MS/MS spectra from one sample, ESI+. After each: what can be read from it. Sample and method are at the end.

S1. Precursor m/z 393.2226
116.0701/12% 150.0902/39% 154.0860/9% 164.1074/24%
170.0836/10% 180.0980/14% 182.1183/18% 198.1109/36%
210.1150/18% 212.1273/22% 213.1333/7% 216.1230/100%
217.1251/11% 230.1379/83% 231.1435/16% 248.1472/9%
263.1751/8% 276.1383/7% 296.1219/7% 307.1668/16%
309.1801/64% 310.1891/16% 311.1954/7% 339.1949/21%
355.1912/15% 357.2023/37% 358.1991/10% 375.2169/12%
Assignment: C17H33N2O8+; most likely C17H32N2O8 as [M+H]+. No structure assigned. Likely class: Carboxylic acids and derivatives. Eluted at 1.3 min.
Peaks: 116.0701 = C5H10NO2+; 154.0860 = C8H12NO2+; 164.1074 = C10H14NO+; 182.1183 = C10H16NO2+; 210.1150 = C14H14N2+•; 212.1273 = C11H18NO3+ (C6H15NO5 lost); 216.1230 = C10H18NO4+ (C7H15NO4 lost); 230.1379 = C11H20NO4+ (C6H13NO4 lost); 263.1751 = C15H23N2O2+ (C2H10O6 lost); 307.1668 = C16H23N2O4+ (CH10O4 lost); 309.1801 = C16H25N2O4+ (CH8O4 lost); 310.1891 = C16H26N2O4+•; 357.2023 = C17H29N2O6+ (2 H2O lost)

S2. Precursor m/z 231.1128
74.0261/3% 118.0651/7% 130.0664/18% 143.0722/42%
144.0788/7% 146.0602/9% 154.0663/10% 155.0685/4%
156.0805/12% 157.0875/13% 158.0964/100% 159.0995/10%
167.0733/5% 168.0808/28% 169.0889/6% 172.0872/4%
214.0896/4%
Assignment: Neutral formula C13H14N2O2 ([M+H]+); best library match Tetrahydroharman-3-carboxylic acid, SMILES CC1NC(C(=O)O)Cc2c1[nH]c1ccccc21. Eluted at 1.9 min.
Peaks: 118.0651 = C8H8N+ (C5H7NO2 lost); 143.0722 = C10H9N+•; 146.0602 = C9H8NO+ (C4H7NO lost); 154.0663 = C11H8N+ (C2H7NO2 lost); 156.0805 = C11H10N+ (C2H5NO2 lost); 158.0964 = C11H12N+ (C2H3NO2 lost); 168.0808 = C12H10N+ (CH5NO2 lost)

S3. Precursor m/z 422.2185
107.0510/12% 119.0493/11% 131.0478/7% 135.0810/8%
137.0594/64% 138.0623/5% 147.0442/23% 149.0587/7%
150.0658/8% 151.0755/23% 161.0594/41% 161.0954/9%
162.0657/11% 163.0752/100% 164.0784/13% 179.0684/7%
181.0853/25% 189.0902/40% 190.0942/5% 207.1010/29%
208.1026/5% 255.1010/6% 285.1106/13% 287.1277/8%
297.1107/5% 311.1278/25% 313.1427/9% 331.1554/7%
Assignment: C22H32NO7+; most likely C22H28O7 as [M+NH4]+. No structure assigned. Eluted at 3.4 min.
Peaks: 119.0493 = C8H7O+; 135.0810 = C9H11O+; 137.0594 = C8H9O2+; 147.0442 = C9H7O2+; 149.0587 = C9H9O2+; 151.0755 = C9H11O2+; 161.0594 = C10H9O2+; 161.0954 = C11H13O+; 163.0752 = C10H11O2+; 181.0853 = C10H13O3+; 189.0902 = C12H13O2+; 207.1010 = C12H15O3+; 287.1277 = C17H19O4+ (C5H13NO3 lost); 311.1278 = C19H19O4+ (C3H13NO3 lost); 313.1427 = C19H21O4+ (C3H11NO3 lost); 331.1554 = C19H23O5+ (C3H9NO2 lost)

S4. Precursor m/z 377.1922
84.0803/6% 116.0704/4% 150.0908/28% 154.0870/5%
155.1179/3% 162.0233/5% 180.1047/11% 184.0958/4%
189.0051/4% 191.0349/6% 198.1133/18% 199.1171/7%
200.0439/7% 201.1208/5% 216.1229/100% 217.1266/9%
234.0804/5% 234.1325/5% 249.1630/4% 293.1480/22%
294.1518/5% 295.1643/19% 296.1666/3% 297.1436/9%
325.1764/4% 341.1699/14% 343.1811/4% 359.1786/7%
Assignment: C16H29N2O8+; most likely C16H28N2O8 as [M+H]+. No structure assigned. Eluted at 0.6 min.
Peaks: 84.0803 = C5H10N+; 150.0908 = C9H12NO+; 154.0870 = C8H12NO2+; 184.0958 = C9H14NO3+ (C7H15NO5 lost); 191.0349 = C10H7O4+ (C6H22N2O4 lost); 198.1133 = C10H16NO3+ (C6H13NO5 lost); 216.1229 = C10H18NO4+ (C6H11NO4 lost); 234.1325 = C10H20NO5+ (C6H9NO3 lost); 293.1480 = C15H21N2O4+ (CH8O4 lost); 295.1643 = C15H23N2O4+ (CH6O4 lost); 297.1436 = C14H21N2O5+ (C2H8O3 lost); 341.1699 = C16H25N2O6+ (2 H2O lost)

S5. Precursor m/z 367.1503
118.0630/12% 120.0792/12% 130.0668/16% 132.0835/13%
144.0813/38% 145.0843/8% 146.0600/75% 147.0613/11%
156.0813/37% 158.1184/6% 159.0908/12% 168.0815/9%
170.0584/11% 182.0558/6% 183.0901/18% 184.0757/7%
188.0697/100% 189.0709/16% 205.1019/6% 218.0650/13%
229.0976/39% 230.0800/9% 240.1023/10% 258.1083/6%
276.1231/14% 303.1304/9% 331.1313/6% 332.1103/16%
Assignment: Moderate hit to 1-beta-D-Glucopyranosyl-L-tryptophan, NC(Cc1cn(C2OC(CO)C(O)C(O)C2O)c2ccccc12)C(=O)O; C17H22N2O7 as [M+H]+. The formula is firmer than the structure. Eluted at 0.9 min.
Peaks: 144.0813 = C10H10N+; 146.0600 = C9H8NO+; 156.0813 = C11H10N+; 159.0908 = C10H11N2+; 168.0815 = C12H10N+ (C5H13NO7 lost); 170.0584 = C8H10O4+•; 183.0901 = C9H13NO3+•; 184.0757 = C12H10NO+ (C5H13NO6 lost); 188.0697 = C11H10NO2+ (C6H13NO5 lost); 218.0650 = C8H12NO6+ (C9H11NO lost); 229.0976 = C13H13N2O2+ (C4H10O5 lost); 230.0800 = C13H12NO3+ (C4H11NO4 lost); 240.1023 = C15H14NO2+ (C2H9NO5 lost); 276.1231 = C15H18NO4+ (C2H5NO3 lost)

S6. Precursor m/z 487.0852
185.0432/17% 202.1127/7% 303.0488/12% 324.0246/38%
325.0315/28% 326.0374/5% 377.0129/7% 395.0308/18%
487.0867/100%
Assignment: [M+Na]+ of C21H20O12: Hyperoside, O=c1c(OC2OC(CO)C(O)C(O)C2O)c(-c2ccc(O)c(O)c2)oc2cc(O)cc(O)c12, or an isomer much like it. Likely class: Flavonoids. Eluted at 3.8 min.
Peaks: 185.0432 = C6H10NaO5+; 324.0246 = C15H9NaO7+•; 325.0315 = C15H10NaO7+ (C6H10O5 lost); 487.0867 = C21H20NaO12+ (precursor)
Candidates for C21H20O12 [M+Na]+, with the chance of each: Hyperoside, O=c1c(OC2OC(CO)C(O)C(O)C2O)c(-c2ccc(O)c(O)c2)oc2cc(O)cc(O)c12, p=40%; Spiraeoside, O=c1c(O)c(-c2ccc(OC3OC(CO)C(O)C(O)C3O)c(O)c2)oc2cc(O)cc(O)c12, p=4%; none of these, p=56%

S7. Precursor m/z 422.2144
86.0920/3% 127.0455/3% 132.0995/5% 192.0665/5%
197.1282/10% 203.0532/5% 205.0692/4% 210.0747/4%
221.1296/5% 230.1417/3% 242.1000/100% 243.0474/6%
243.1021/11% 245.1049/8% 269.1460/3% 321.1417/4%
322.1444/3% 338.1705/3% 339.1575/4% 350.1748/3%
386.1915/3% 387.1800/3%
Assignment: No confident match or formula. Eluted at 0.6 min.

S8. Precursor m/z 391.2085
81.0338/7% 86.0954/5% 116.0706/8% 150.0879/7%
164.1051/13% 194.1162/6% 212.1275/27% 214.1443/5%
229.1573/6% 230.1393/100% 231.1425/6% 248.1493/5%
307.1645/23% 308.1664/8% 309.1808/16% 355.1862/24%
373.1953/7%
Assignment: C17H31N2O8+; most likely C17H30N2O8 as [M+H]+. No structure assigned. Eluted at 1.2 min.
Peaks: 81.0338 = C5H5O+; 86.0954 = C5H12N+; 116.0706 = C5H10NO2+; 194.1162 = C11H16NO2+ (C6H15NO6 lost); 212.1275 = C11H18NO3+ (C6H13NO5 lost); 214.1443 = C11H20NO3+ (C6H11NO5 lost); 229.1573 = C16H21O+ (CH10N2O7 lost); 230.1393 = C11H20NO4+ (C6H11NO4 lost); 248.1493 = C11H22NO5+ (C6H9NO3 lost); 307.1645 = C16H23N2O4+ (CH8O4 lost); 309.1808 = C16H25N2O4+ (CH6O4 lost); 355.1862 = C17H27N2O6+ (2 H2O lost); 373.1953 = C17H29N2O7+ (H2O lost)
Candidates for C17H30N2O8 [M+H]+, with the chance of each: CC(C)CC(NCC(=O)C(O)C(O)C(O)CO)C(=O)N1CCCC1C(=O)O (in silico), p=17%; CCC(C)C(NCC(=O)C(O)C(O)C(O)CO)C(=O)N1CCCC1C(=O)O (in silico), p=3%; none of these, p=80%

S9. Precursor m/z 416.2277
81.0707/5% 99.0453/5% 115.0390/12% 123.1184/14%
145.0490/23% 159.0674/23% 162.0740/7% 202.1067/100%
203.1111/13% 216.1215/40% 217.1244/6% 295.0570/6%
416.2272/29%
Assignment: C20H34NO8+; most likely C20H33NO8 as [M+H]+. No structure assigned. Eluted at 3.4 min.
Peaks: 81.0707 = C6H9+; 115.0390 = C5H7O3+; 145.0490 = C6H9O4+; 159.0674 = C10H9NO+•; 202.1067 = C9H16NO4+; 416.2272 = C20H34NO8+ (precursor)
Candidates for C20H33NO8 [M+H]+, with the chance of each: COC(=O)CCC(=O)OC1CC(C)(C)N(CCOC(=O)CCC(=O)O)C(C)(C)C1 (in silico), p=21%; none of these, p=79%

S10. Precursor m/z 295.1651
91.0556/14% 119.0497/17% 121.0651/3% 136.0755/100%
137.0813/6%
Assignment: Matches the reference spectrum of H-Tyr-Leu-OH. Formula C15H22N2O4, ion [M+H]+, structure CC(C)CC(NC(=O)C(N)Cc1ccc(O)cc1)C(=O)O. Could also be H-Tyr-Ile-OH (CCC(C)C(NC(=O)C(N)Cc1ccc(O)cc1)C(=O)O). Belongs to Organic acids and derivatives > Carboxylic acids and derivatives. Eluted at 2.1 min.
Peaks: 119.0497 = C8H7O+ (C7H16N2O3 lost); 121.0651 = C8H9O+ (C7H14N2O3 lost); 136.0755 = C8H10NO+ (C7H13NO3 lost)

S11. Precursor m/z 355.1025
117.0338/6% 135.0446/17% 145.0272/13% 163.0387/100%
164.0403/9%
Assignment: Level 2: Chlorogenic Acid | C16H18O9 | [M+H]+ | O=C(C=Cc1ccc(O)c(O)c1)OC1CC(O)(C(=O)O)CC(O)C1O Alternative with the same formula: Cryptochlorogenic acid (O=C(C=Cc1ccc(O)c(O)c1)OC1C(O)CC(O)(C(=O)O)CC1O). Eluted at 2.1 min.
Peaks: 117.0338 = C8H5O+; 135.0446 = C8H7O2+; 163.0387 = C9H7O3+ (C7H12O6 lost)

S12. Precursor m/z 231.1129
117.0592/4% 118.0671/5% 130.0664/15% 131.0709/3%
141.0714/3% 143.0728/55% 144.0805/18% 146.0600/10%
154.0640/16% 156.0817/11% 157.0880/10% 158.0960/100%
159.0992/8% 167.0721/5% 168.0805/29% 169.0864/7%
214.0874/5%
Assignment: [M+H]+ of Tetrahydroharman-3-carboxylic acid (C13H14N2O2); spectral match. CC1NC(C(=O)O)Cc2c1[nH]c1ccccc21. Belongs to Harmala alkaloids. Eluted at 1.9 min.
Peaks: 143.0728 = C10H9N+•; 144.0805 = C10H10N+ (C3H5NO2 lost); 146.0600 = C9H8NO+ (C4H7NO lost); 156.0817 = C11H10N+ (C2H5NO2 lost); 158.0960 = C11H12N+ (C2H3NO2 lost); 168.0805 = C12H10N+ (CH5NO2 lost); 214.0874 = C13H12NO2+ (NH3 lost)

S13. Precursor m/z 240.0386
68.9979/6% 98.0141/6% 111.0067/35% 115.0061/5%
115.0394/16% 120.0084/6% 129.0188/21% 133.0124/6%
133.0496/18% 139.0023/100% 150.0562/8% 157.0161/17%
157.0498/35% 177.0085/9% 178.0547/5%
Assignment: No annotation. Eluted at 0.9 min.

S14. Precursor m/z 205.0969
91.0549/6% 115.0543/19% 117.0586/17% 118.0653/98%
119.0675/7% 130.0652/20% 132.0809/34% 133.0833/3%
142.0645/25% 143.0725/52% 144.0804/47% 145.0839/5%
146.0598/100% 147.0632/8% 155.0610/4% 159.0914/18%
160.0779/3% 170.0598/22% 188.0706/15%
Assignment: Tryptophan, C11H12N2O2, [M+H]+, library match (level 2). SMILES c1[nH]c2ccccc2c1CC(N)C(=O)O. Eluted at 1.0 min.
Peaks: 91.0549 = C7H7+ (C4H6N2O2 lost); 115.0543 = C9H7+ (C2H6N2O2 lost); 118.0653 = C8H8N+ (C3H5NO2 lost); 130.0652 = C9H8N+ indolylmethyl (quinolinium); 132.0809 = C9H10N+ (C2H3NO2 lost); 142.0645 = C10H8N+ (CH5NO2 lost); 143.0725 = C10H9N+•; 144.0804 = C10H10N+ (CH3NO2 lost); 146.0598 = C9H8NO+ (C2H5NO lost); 159.0914 = C10H11N2+ tryptophan immonium; 170.0598 = C11H8NO+ (H2O + NH3 lost); 188.0706 = C11H10NO2+ (NH3 lost)

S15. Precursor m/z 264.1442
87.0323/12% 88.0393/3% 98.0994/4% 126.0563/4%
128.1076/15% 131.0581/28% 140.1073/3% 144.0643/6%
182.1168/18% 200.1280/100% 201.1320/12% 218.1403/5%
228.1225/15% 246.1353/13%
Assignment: C11H22NO6+; most likely C11H21NO6 as [M+H]+. No structure assigned. Eluted at 0.5 min.
Peaks: 128.1076 = C7H14NO+ (C4H8O5 lost); 182.1168 = C10H16NO2+ (CH6O4 lost); 200.1280 = C10H18NO3+ (CH2O2 + H2O lost); 218.1403 = C10H20NO4+ (CH2O2 lost); 228.1225 = C11H18NO4+ (2 H2O lost); 246.1353 = C11H20NO5+ (H2O lost)
Candidates for C11H21NO6 [M+H]+, with the chance of each: CC(C)CC(NCC(=O)C(O)C(O)CO)C(=O)O, p=19%; CC(C)CC(NCC1(O)OCC(O)C1O)C(=O)O (in silico), p=16%; none of these, p=65%

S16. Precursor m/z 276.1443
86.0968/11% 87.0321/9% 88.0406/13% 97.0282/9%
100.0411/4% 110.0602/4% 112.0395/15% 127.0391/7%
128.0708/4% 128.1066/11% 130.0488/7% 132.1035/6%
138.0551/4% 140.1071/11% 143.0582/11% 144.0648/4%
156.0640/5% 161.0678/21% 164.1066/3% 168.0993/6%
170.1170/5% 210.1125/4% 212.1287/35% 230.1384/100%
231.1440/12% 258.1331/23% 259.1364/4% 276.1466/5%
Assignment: The ion is C12H22NO6+. Likely class: Carboxylic acids and derivatives. Eluted at 0.4 min.
Peaks: 86.0968 = C5H12N+ (C7H10O6 lost); 97.0282 = C5H5O2+ (C7H17NO4 lost); 110.0602 = C6H8NO+ (C6H14O5 lost); 112.0395 = C5H6NO2+ (C7H16O4 lost); 127.0391 = C6H7O3+ (C6H15NO3 lost); 128.1066 = C7H14NO+ (C5H8O5 lost); 130.0488 = C5H8NO3+ (C7H14O3 lost); 138.0551 = C7H8NO2+ (C5H14O4 lost); 140.1071 = C8H14NO+ (C4H8O5 lost); 170.1170 = C9H16NO2+ (C3H6O4 lost); 210.1125 = C11H16NO3+ (CH6O3 lost); 212.1287 = C11H18NO3+ (CH2O2 + H2O lost); 230.1384 = C11H20NO4+ (CH2O2 lost); 258.1331 = C12H20NO5+ (H2O lost); 276.1466 = C12H22NO6+ (precursor)

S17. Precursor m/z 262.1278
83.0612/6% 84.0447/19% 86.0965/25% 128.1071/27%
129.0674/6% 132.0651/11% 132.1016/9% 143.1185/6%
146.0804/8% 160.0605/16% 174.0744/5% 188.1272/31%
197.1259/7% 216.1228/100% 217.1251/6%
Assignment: C11H20NO6+; most likely C11H19NO6 as [M+H]+. No structure assigned. Likely class: Carboxylic acids and derivatives. Eluted at 0.6 min.
Peaks: 84.0447 = C4H6NO+ (C7H14O5 lost); 86.0965 = C5H12N+ (C6H8O6 lost); 128.1071 = C7H14NO+ (C4H6O5 lost); 132.0651 = C5H10NO3+ (C6H10O3 lost); 132.1016 = C6H14NO2+ (C5H6O4 lost); 146.0804 = C6H12NO3+ (C5H8O3 lost); 160.0605 = C6H10NO4+ (C5H10O2 lost); 188.1272 = C9H18NO3+ (C2H2O3 lost); 216.1228 = C10H18NO4+ (CH2O2 lost)

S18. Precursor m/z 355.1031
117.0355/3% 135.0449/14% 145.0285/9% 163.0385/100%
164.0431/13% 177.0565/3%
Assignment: C16H18O9, seen as [M+H]+. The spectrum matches Chlorogenic Acid, O=C(C=Cc1ccc(O)c(O)c1)OC1CC(O)(C(=O)O)CC(O)C1O (MSI level 2). Alternative with the same formula: Cryptochlorogenic acid (O=C(C=Cc1ccc(O)c(O)c1)OC1C(O)CC(O)(C(=O)O)CC1O). Eluted at 2.1 min.
Peaks: 135.0449 = C8H7O2+; 145.0285 = C9H5O2+; 163.0385 = C9H7O3+ (C7H12O6 lost)

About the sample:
Source given for the study: food metagenome
Acquired on: maXis
Extract: ethanol extraction
Beverage category: fleshy fruit
Method: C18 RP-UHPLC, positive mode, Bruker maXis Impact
Material: everberry probiotic smoothie
Data set: GFOP beverage
Tags: food, beverage
Repository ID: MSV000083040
